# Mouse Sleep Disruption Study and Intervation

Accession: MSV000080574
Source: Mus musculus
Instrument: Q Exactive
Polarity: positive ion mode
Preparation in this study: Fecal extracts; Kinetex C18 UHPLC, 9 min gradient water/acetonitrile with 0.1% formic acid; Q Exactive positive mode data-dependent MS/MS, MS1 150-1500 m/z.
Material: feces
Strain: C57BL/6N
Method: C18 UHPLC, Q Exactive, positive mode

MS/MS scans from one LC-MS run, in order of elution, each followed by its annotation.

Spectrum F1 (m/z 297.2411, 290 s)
67.0545 (56, C5H7+), 69.0701 (25, C5H9+), 71.0857 (97, C5H11+), 81.0700 (95, C6H9+), 85.1012 (49, C6H13+), 93.0698 (22, C7H9+), 95.0854 (77, C7H11+), 99.0803 (85, C6H11O+ (C12H22O2 lost)), 107.0854 (20, C8H11+ (C10H22O3 lost)), 109.1011 (38, C8H13+ (C10H20O3 lost)), 113.0959 (55, C7H13O+ (C11H20O2 lost)), 121.1011 (26, C9H13+ (C9H20O3 lost)), 123.1166 (20, C9H15+ (C9H18O3 lost)), 131.0490 (47), 133.1011 (27, C10H13+ (C8H20O3 lost)), 147.1167 (44, C11H15+ (C7H18O3 lost)), 149.1324 (20, C11H17+ (C7H16O3 lost)), 163.1479 (19, C12H19+ (C6H14O3 lost)), 261.2207 (23, C18H29O+ (2 H2O lost)), 279.2311 (100, C18H31O2+ (H2O lost)), 280.2342 (21), 280.2630 (23)
Interpretation: Composition C18H33O3+; not identified further.

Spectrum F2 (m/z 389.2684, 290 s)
114.0912 (20), 119.0854 (8, C9H11+), 131.1177 (15), 133.1010 (9, C10H13+), 145.1009 (25, C11H13+), 147.1166 (68, C11H15+), 148.1198 (8), 159.1166 (8, C12H15+), 161.1323 (10, C12H17+), 165.1272 (10, C11H17O+), 197.1319 (7, C15H17+ (C9H20O4 lost)), 199.1478 (11, C15H19+ (C9H18O4 lost)), 211.1478 (10, C16H19+ (C8H18O4 lost)), 213.1634 (12, C16H21+ (C8H16O4 lost)), 307.2409 (14, C23H31+ (CH6O4 lost)), 325.2519 (100, C23H33O+ (CH2O2 + H2O lost)), 326.2552 (29), 335.2360 (14, C24H31O+ (3 H2O lost)), 353.2471 (26, C24H33O2+ (2 H2O lost)), 354.2505 (8), 371.2576 (56, C24H35O3+ (H2O lost)), 372.2610 (17)
Interpretation: Composition C24H37O4+; not identified further.

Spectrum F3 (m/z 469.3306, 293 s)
81.0699 (34, C6H9+), 95.0854 (100, C7H11+), 107.0854 (45, C8H11+), 109.1011 (51, C8H13+), 111.0803 (52, C7H11O+), 119.0854 (43, C9H11+), 121.1010 (52, C9H13+), 133.1010 (42, C10H13+), 135.1165 (43, C10H15+), 145.1010 (30, C11H13+), 147.1167 (38, C11H15+), 149.1324 (57, C11H17+), 159.1168 (52, C12H15+), 161.1324 (48, C12H17+), 163.1480 (29, C12H19+), 171.1166 (30, C13H15+), 173.1322 (36, C13H17+), 175.1479 (39, C13H19+), 185.1322 (30, C14H17+), 189.1635 (36, C14H21+), 201.1634 (31, C15H21+), 203.1427 (33, C14H19O+)
Interpretation: Composition C30H45O4+; not identified further.

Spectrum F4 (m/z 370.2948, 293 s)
60.0812 (12, C3H10N+), 85.0284 (100, C4H5O2+), 86.0317 (4), 109.1012 (2), 121.1011 (3), 144.1020 (2), 191.1791 (2), 209.1895 (2), 311.2209 (4, C18H31O4+ (C3H9N lost)), 370.2950 (38, precursor)
Interpretation: [M+H]+ of CAR 14:1, C21H39NO4 (rule-based lipid annotation).

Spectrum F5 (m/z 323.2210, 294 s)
62.0604 (3), 69.0701 (3), 81.0700 (3), 95.0854 (4, C7H11+), 111.0440 (4), 123.0439 (100, C7H7O2+), 124.0472 (7), 137.0596 (3), 149.0596 (4, C9H9O2+ (C10H22O2 lost)), 163.0753 (6, C10H11O2+ (C9H20O2 lost)), 277.2154 (4), 305.2101 (44, C19H29O3+ (H2O lost)), 306.2134 (11)
Interpretation: Likely formula C19H30O4 ([M+H]+, ion C19H31O4+).
Possible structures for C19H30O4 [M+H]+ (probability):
0.17 O=C(O)CCCCCCCCCCCCc1cc(O)cc(O)c1 (in silico)
0.83 other

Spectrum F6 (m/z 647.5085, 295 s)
67.0545 (18, C5H7+), 69.0701 (7, C5H9+), 81.0699 (36, C6H9+), 93.0697 (7, C7H9+), 95.0854 (37, C7H11+), 97.1010 (6, C7H13+), 107.0854 (7, C8H11+), 109.1010 (26, C8H13+), 121.1010 (13, C9H13+), 123.1166 (17, C9H15+), 133.1009 (6, C10H13+), 135.1166 (11, C10H15+), 137.1322 (8, C10H17+), 147.1165 (8, C11H15+), 149.1323 (6, C11H17+), 161.1322 (8, C12H17+), 243.2103 (11, C18H27+), 261.2206 (25, C18H29O+), 279.2310 (100, C18H31O2+), 280.2343 (18), 297.2413 (49, C18H33O3+), 298.2447 (9)
Interpretation: Composition C36H71O9+; not identified further. Another ion of the same compound would help confirm this.

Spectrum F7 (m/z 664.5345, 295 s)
67.0545 (14, C5H7+), 69.0701 (5, C5H9+), 81.0700 (26, C6H9+), 95.0854 (28, C7H11+), 97.1010 (5, C7H13+), 107.0854 (6, C8H11+), 109.1011 (21, C8H13+), 121.1010 (10, C9H13+), 123.1167 (14, C9H15+), 133.1009 (5, C10H13+), 135.1166 (9, C10H15+), 137.1323 (8, C10H17+), 147.1167 (8, C11H15+), 161.1323 (8, C12H17+), 243.2105 (10, C18H27+), 261.2206 (23, C18H29O+), 279.2311 (100, C18H31O2+), 280.2344 (18), 297.2414 (63, C18H33O3+), 298.2449 (12), 315.2524 (10, C18H35O4+), 333.2623 (6, C18H37O5+)
Interpretation: Likely formula C36H70O9 ([M+NH4]+, ion C36H74NO9+).

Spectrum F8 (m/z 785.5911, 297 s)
81.0699 (5, C6H9+), 95.0854 (4, C7H11+), 107.0854 (4), 109.1011 (4), 121.1010 (4, C9H13+), 135.1166 (7, C10H15+), 147.1166 (4, C11H15+), 149.1324 (5, C11H17+), 161.1324 (5, C12H17+), 175.1480 (5, C13H19+), 189.1636 (4), 195.1376 (6, C12H19O2+), 215.1793 (8, C16H23+), 221.1535 (6, C14H21O2+), 229.1947 (4), 243.2103 (5, C18H27+), 247.1688 (5, C16H23O2+), 275.1997 (4), 321.2569 (6, C24H33+), 339.2680 (13, C24H35O+), 357.2786 (100, C24H37O2+), 358.2819 (23)
Interpretation: Composition C48H81O8+; not identified further.
Possible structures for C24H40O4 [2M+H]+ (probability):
0.30 Hyodeoxycholic acid, CC(CCC(=O)O)C1CCC2C3CC(O)C4CC(O)CCC4(C)C3CCC12C
0.12 ChenoDeoxyCholic acid, CC(CCC(=O)O)C1CCC2C3C(O)CC4CC(O)CCC4(C)C3CCC12C
0.04 CC(CCC(=O)O)C1CCC2C3CCC4CC(O)CCC4(C)C3C(O)CC12C
0.54 other

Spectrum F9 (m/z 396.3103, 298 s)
55.0547 (3), 60.0812 (15, C3H10N+), 69.0701 (7, C5H9+), 81.0700 (4, C6H9+), 83.0856 (4), 85.0284 (100, C4H5O2+), 86.0317 (4), 95.0854 (5, C7H11+), 97.1011 (3), 109.1010 (3), 133.1011 (2), 144.1018 (3), 147.1166 (3), 217.1947 (2), 396.3105 (42, precursor)
Interpretation: Composition C23H42NO4+; not identified further. Likely class: Fatty Acyls.

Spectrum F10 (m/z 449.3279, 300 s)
59.0608 (10), 60.0448 (20), 85.0648 (10, C5H9O+), 95.0856 (8, C7H11+), 100.0756 (8), 113.0596 (9, C6H9O2+), 145.1008 (8, C11H13+), 147.1167 (9, C11H15+), 149.0962 (8, C10H13O+), 159.1165 (8, C12H15+), 253.1947 (36), 271.2051 (50, C19H27O+ (C8H18O4 lost)), 272.2085 (11), 289.2155 (100, C19H29O2+ (C8H16O3 lost)), 290.2189 (21), 320.2940 (10), 337.2521 (11, C24H33O+ (C3H12O4 lost)), 355.2630 (25, C24H35O2+ (C3H10O3 lost)), 373.2740 (15, C24H37O3+ (C3H8O2 lost)), 431.3151 (23, C27H43O4+ (H2O lost)), 432.3192 (8), 449.3272 (17, precursor)
Interpretation: Likely formula C27H44O5 ([M+H]+, ion C27H45O5+).

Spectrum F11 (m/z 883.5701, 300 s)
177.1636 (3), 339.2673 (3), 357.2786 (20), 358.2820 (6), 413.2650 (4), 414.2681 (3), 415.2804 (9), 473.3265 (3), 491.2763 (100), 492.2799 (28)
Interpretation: No annotation.

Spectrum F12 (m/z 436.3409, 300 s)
81.0700 (69, C6H9+), 93.0697 (38, C7H9+), 95.0854 (100, C7H11+), 105.0699 (38, C8H9+), 107.0855 (62, C8H11+), 109.1010 (64, C8H13+), 119.0855 (68, C9H11+), 121.1010 (73, C9H13+), 133.1011 (56, C10H13+), 135.1165 (52, C10H15+), 145.1010 (51, C11H13+), 147.1165 (64, C11H15+), 149.0963 (47, C10H13O+), 159.1170 (68, C12H15+), 161.1323 (77, C12H17+), 173.1327 (49, C13H17+), 175.1477 (47, C13H19+), 187.1481 (66, C14H19+), 189.1271 (56, C13H17O+), 201.1637 (83, C15H21+), 231.1507 (44), 264.2681 (48, C18H34N+ (C8H12O4 lost))
Interpretation: Composition C26H46NO4+; not identified further.

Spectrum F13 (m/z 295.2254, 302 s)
67.0545 (31, C5H7+), 69.0702 (21, C5H9+), 71.0858 (45, C5H11+), 79.0543 (19, C6H7+), 81.0700 (41, C6H9+), 83.0855 (19, C6H11+), 93.0698 (35, C7H9+), 95.0854 (34, C7H11+), 97.1012 (21, C7H13+ (C11H18O3 lost)), 99.0804 (30, C6H11O+ (C12H20O2 lost)), 107.0854 (32, C8H11+ (C10H20O3 lost)), 109.1012 (27, C8H13+ (C10H18O3 lost)), 121.1010 (28, C9H13+ (C9H18O3 lost)), 125.0959 (16, C8H13O+ (C10H18O2 lost)), 133.1010 (20, C10H13+ (C8H18O3 lost)), 135.1164 (23, C10H15+ (C8H16O3 lost)), 137.0599 (19, C8H9O2+ (C10H22O lost)), 151.1116 (43, C10H15O+ (C8H16O2 lost)), 161.1326 (15, C12H17+ (C6H14O3 lost)), 277.2152 (100, C18H29O2+ (H2O lost)), 278.2188 (24), 295.2258 (96, precursor)
Interpretation: Likely formula C18H30O3 ([M+H]+, ion C18H31O3+).

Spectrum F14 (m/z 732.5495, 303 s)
57.0339 (5, C3H5O+), 59.0496 (100, C3H7O+), 60.0529 (3), 115.0754 (7, C6H11O2+), 117.0909 (38, C6H13O2+), 118.0942 (3), 140.0680 (10), 175.1328 (13, C9H19O3+), 233.1744 (5, C12H25O4+), 447.3455 (3)
Interpretation: PPG (12), CC(O)COC(C)COC(C)COC(C)COC(C)COC(C)COC(C)COC(C)COC(C)COC(C)COC(C)COC(C)CO; C36H74O13, [M+NH4]+. No standard was run. Likely class: Organooxygen compounds.
Possible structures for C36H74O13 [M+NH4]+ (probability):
0.95 PPG (12), CC(O)COC(C)COC(C)COC(C)COC(C)COC(C)COC(C)COC(C)COC(C)COC(C)COC(C)COC(C)CO
0.05 other

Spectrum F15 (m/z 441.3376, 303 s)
81.0700 (50, C6H9+), 95.0855 (100, C7H11+), 107.0854 (61, C8H11+), 109.1011 (75, C8H13+), 119.0854 (55, C9H11+), 121.1011 (68, C9H13+), 123.1167 (41, C9H15+), 133.1010 (49, C10H13+), 135.1166 (52, C10H15+), 145.1010 (43, C11H13+), 147.1167 (49, C11H15+), 149.0960 (88, C10H13O+), 149.1324 (49, C11H17+), 159.1168 (53, C12H15+), 161.1323 (48, C12H17+), 173.1324 (50, C13H17+), 175.1481 (58, C13H19+), 177.1637 (62, C13H21+), 187.1480 (55, C14H19+), 189.1636 (61, C14H21+), 201.1635 (52, C15H21+), 203.1792 (43, C15H23+)
Interpretation: Level 3: related to the [M+H-2H2O]+ ion of Obeticholic acid, CCC1C(O)C2C3CCC(C(C)CCC(=O)O)C3(C)CCC2C2(C)CCC(O)CC12, with +C3H4O (+56.0262 Da). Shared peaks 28, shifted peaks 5. That gives C29H45O3+. The formula is firmer than the structure.

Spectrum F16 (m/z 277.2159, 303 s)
55.0547 (14, C4H7+), 57.0703 (28, C4H9+), 67.0545 (25, C5H7+), 69.0701 (15, C5H9+), 79.0543 (54, C6H7+ (C12H22O2 lost)), 81.0700 (34, C6H9+ (C12H20O2 lost)), 83.0856 (11, C6H11+ (C12H18O2 lost)), 91.0541 (14, C7H7+ (C11H22O2 lost)), 93.0698 (100, C7H9+ (C11H20O2 lost)), 95.0854 (29, C7H11+ (C11H18O2 lost)), 107.0855 (63, C8H11+ (C10H18O2 lost)), 109.1011 (17, C8H13+ (C10H16O2 lost)), 119.0853 (13, C9H11+ (C9H18O2 lost)), 121.1011 (67, C9H13+ (C9H16O2 lost)), 133.1011 (17, C10H13+ (C8H16O2 lost)), 135.1166 (77, C10H15+ (C8H14O2 lost)), 147.0438 (25), 147.1167 (11, C11H15+ (C7H14O2 lost)), 149.1324 (28, C11H17+ (C7H12O2 lost)), 165.0545 (38), 221.1175 (17), 277.2155 (53, precursor)
Interpretation: Composition C18H29O2+; not identified further. Likely class: Fatty Acyls.

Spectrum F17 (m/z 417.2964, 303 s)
60.0448 (15, C2H6NO+), 69.0702 (5, C5H9+), 81.0700 (3), 83.0856 (6, C6H11+), 88.0392 (4, C3H6NO2+), 97.1011 (5, C7H13+), 106.0498 (53, C3H8NO3+), 116.0341 (15, C4H6NO3+), 121.1011 (3), 135.1166 (3), 145.0607 (100, C5H9N2O3+), 146.0645 (5), 163.0712 (9, C5H11N2O4+), 187.0711 (4, C7H11N2O4+), 237.2210 (17, C16H29O+ (C5H12N2O5 lost)), 266.2474 (12, C17H32NO+ (C4H9NO5 lost)), 284.2576 (10, C17H34NO2+ (C4H7NO4 lost)), 312.2523 (24, C18H34NO3+ (C3H7NO3 lost)), 313.2556 (5), 381.2747 (9, C21H37N2O4+ (2 H2O lost)), 399.2852 (17, C21H39N2O5+ (H2O lost)), 400.2883 (5)
Interpretation: Likely formula C21H40N2O6 ([M+H]+, ion C21H41N2O6+).
Possible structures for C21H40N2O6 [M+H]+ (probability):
0.15 CCCCCCCCCCCCCC(O)CC(=O)NCC(=O)NC(CO)C(=O)O (in silico)
0.06 CC(C)CCCCCCCCCCC(O)CC(=O)NCC(=O)NC(CO)C(=O)O (in silico)
0.79 other

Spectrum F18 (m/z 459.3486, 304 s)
81.0699 (52, C6H9+), 95.0855 (94, C7H11+), 107.0855 (49, C8H11+), 109.1011 (80, C8H13+), 119.0854 (46, C9H11+), 121.1010 (70, C9H13+), 133.1009 (43, C10H13+), 135.1166 (47, C10H15+), 145.1011 (34, C11H13+), 147.1168 (44, C11H15+), 149.0961 (94, C10H13O+), 149.1323 (49, C11H17+), 159.1166 (42, C12H15+), 161.1324 (34, C12H17+), 173.1326 (41, C13H17+), 175.1478 (49, C13H19+), 177.1636 (100, C13H21+), 187.1479 (48, C14H19+), 189.1637 (41, C14H21+), 201.1632 (36, C15H21+), 203.1793 (41, C15H23+), 441.3362 (33, C29H45O3+ (H2O lost))
Interpretation: Likely formula C29H46O4 ([M+H]+, ion C29H47O4+). Likely class: Prenol lipids.

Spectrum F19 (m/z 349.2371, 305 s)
67.0545 (3), 69.0701 (8, C5H9+), 70.0653 (7), 81.0698 (8, C6H9+), 83.0856 (6, C6H11+), 95.0854 (11, C7H11+), 107.0854 (3), 109.1010 (6, C8H13+), 121.1009 (10, C9H13+), 123.0439 (100, C7H7O2+), 124.0471 (7), 135.1165 (7, C10H15+), 149.0597 (62, C9H9O2+), 150.0634 (6), 163.0752 (68, C10H11O2+ (C11H22O2 lost)), 164.0790 (7), 177.0908 (8, C11H13O2+ (C10H20O2 lost)), 331.2269 (46, C21H31O3+ (H2O lost)), 331.2625 (8), 332.2290 (13), 332.2630 (4), 349.2352 (21, precursor)
Interpretation: Composition C21H33O4+; not identified further.

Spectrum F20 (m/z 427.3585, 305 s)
81.0700 (23, C6H9+), 95.0855 (42, C7H11+), 105.0698 (16, C8H9+), 107.0855 (29, C8H11+), 109.1011 (31, C8H13+), 119.0855 (29, C9H11+), 121.1011 (26, C9H13+), 133.1011 (19, C10H13+), 135.0803 (16, C9H11O+), 135.1167 (18, C10H15+), 145.1012 (15, C11H13+), 147.1167 (21, C11H15+), 149.0961 (100, C10H13O+), 149.1324 (17, C11H17+), 159.1169 (21, C12H15+), 161.1325 (23, C12H17+), 173.1324 (14, C13H17+), 175.1480 (23, C13H19+), 177.1636 (17, C13H21+), 189.1633 (16, C14H21+), 201.1637 (25, C15H21+), 219.1745 (20, C15H23O+)
Interpretation: Composition C29H47O2+; not identified further.
Possible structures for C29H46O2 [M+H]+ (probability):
0.26 Cholesta-3,5-dien-3-ol acetate, CC(=O)OC1=CC2=CCC3C(CCC4(C)C(C(C)CCCC(C)C)CCC34)C2(C)CC1
0.74 other

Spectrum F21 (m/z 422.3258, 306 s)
60.0812 (21, C3H10N+), 67.0546 (15, C5H7+), 81.0700 (32, C6H9+), 85.0285 (100, C4H5O2+), 93.0698 (12, C7H9+), 95.0855 (40, C7H11+), 107.0855 (17, C8H11+), 109.1011 (26, C8H13+), 119.0855 (13, C9H11+), 121.1011 (20, C9H13+), 133.1010 (13, C10H13+), 135.1167 (18, C10H15+), 147.1170 (13, C11H15+), 149.0961 (44, C10H13O+), 149.1325 (12, C11H17+), 159.1169 (14, C12H15+), 161.1323 (13, C12H17+), 173.1321 (13, C13H17+), 187.1479 (12, C14H19+), 189.1276 (15, C13H17O+), 201.1638 (16, C15H21+), 422.3261 (60, precursor)
Interpretation: Composition C25H44NO4+; not identified further. Likely class: Fatty Acyls.

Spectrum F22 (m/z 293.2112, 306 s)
57.0339 (21, C3H5O+), 67.0546 (18, C5H7+), 69.0703 (15, C5H9+), 81.0699 (31, C6H9+), 83.0855 (13, C6H11+), 91.0543 (17, C7H7+), 93.0698 (23, C7H9+), 95.0490 (14, C6H7O+ (C12H22O2 lost)), 95.0854 (25, C7H11+ (C11H18O3 lost)), 105.0698 (21, C8H9+ (C10H20O3 lost)), 107.0853 (20, C8H11+ (C10H18O3 lost)), 109.1011 (15, C8H13+ (C10H16O3 lost)), 119.0855 (18, C9H11+ (C9H18O3 lost)), 121.1010 (17, C9H13+ (C9H16O3 lost)), 131.0853 (16, C10H11+ (C8H18O3 lost)), 133.1013 (21, C10H13+ (C8H16O3 lost)), 147.1168 (12, C11H15+ (C7H14O3 lost)), 151.1116 (29, C10H15O+ (C8H14O2 lost)), 219.1743 (100, C15H23O+ (C3H6O2 lost)), 220.1776 (19), 275.2002 (32, C18H27O2+ (H2O lost)), 293.2112 (53, precursor)
Interpretation: Composition C18H29O3+; not identified further.

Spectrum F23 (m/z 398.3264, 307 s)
60.0812 (13, C3H10N+), 69.0701 (2), 81.0699 (5, C6H9+), 85.0284 (100, C4H5O2+), 86.0317 (4), 95.0854 (5, C7H11+), 107.0854 (3), 109.1011 (3), 121.1011 (3), 135.1166 (4), 144.1017 (3), 145.0606 (4), 149.1324 (3), 161.1325 (2), 163.1480 (3), 296.2939 (9, C19H38NO+ (C4H6O3 lost)), 339.2529 (3), 398.3261 (38, precursor)
Interpretation: Fragments are those of a acylcarnitine. Mass fits CAR 16:1, C23H43NO4, as [M+H]+.

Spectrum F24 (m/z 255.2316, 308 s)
55.0547 (37, C4H7+), 57.0703 (98, C4H9+ (C12H22O2 lost)), 67.0545 (31, C5H7+ (C11H24O2 lost)), 69.0702 (88, C5H9+ (C11H22O2 lost)), 71.0858 (67, C5H11+ (C11H20O2 lost)), 81.0700 (62, C6H9+ (C10H22O2 lost)), 83.0856 (100, C6H11+ (C10H20O2 lost)), 85.1012 (43, C6H13+ (C10H18O2 lost)), 93.0698 (37, C7H9+ (C9H22O2 lost)), 95.0854 (58, C7H11+ (C9H20O2 lost)), 97.0647 (37, C6H9O+ (C10H22O lost)), 97.1011 (66, C7H13+ (C9H18O2 lost)), 107.0855 (44, C8H11+ (C8H20O2 lost)), 109.1010 (37, C8H13+ (C8H18O2 lost)), 121.1010 (54, C9H13+ (C7H18O2 lost)), 125.0960 (30, C8H13O+ (C8H18O lost)), 135.1166 (65, C10H15+ (C6H16O2 lost)), 139.1115 (30, C9H15O+ (C7H16O lost)), 149.1325 (56), 163.1481 (42), 219.2106 (66, C16H27+ (2 H2O lost)), 237.2210 (29, C16H29O+ (H2O lost))
Interpretation: Composition C16H31O2+; not identified further.

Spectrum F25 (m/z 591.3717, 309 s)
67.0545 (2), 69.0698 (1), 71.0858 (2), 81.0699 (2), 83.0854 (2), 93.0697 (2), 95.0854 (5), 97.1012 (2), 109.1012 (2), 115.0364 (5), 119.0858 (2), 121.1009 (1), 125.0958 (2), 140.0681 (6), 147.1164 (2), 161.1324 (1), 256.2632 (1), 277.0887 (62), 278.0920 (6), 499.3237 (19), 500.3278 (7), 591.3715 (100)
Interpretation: Unknown.

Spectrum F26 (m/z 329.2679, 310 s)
67.0545 (46), 69.0702 (20), 79.0544 (12, C6H7+), 81.0700 (85, C6H9+), 83.0856 (15, C6H11+), 93.0699 (20, C7H9+), 95.0855 (93, C7H11+), 97.1012 (14, C7H13+), 107.0855 (17, C8H11+), 109.1011 (60, C8H13+), 121.1011 (37, C9H13+), 123.1167 (35, C9H15+), 133.1012 (15, C10H13+ (C9H24O4 lost)), 135.1167 (23, C10H15+ (C9H22O4 lost)), 137.1323 (14, C10H17+ (C9H20O4 lost)), 147.1167 (15, C11H15+ (C8H22O4 lost)), 161.1326 (17, C12H17+ (C7H20O4 lost)), 243.2106 (16, C18H27+ (CH10O4 lost)), 261.2208 (44, C18H29O+ (CH8O3 lost)), 279.2313 (100, C18H31O2+ (CH6O2 lost)), 280.2347 (24), 297.2414 (12)
Interpretation: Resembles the [M+H]+ spectrum of 8-hydroxy-8-(3-octyloxiran-2-yl)octanoic acid (CCCCCCCCC1OC1C(O)CCCCCCC(=O)O, m/z 315.2530); the precursor differs by +CH2. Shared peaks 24, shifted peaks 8. Formula C19H36O4, [M+H]+. The scaffold is a hypothesis.
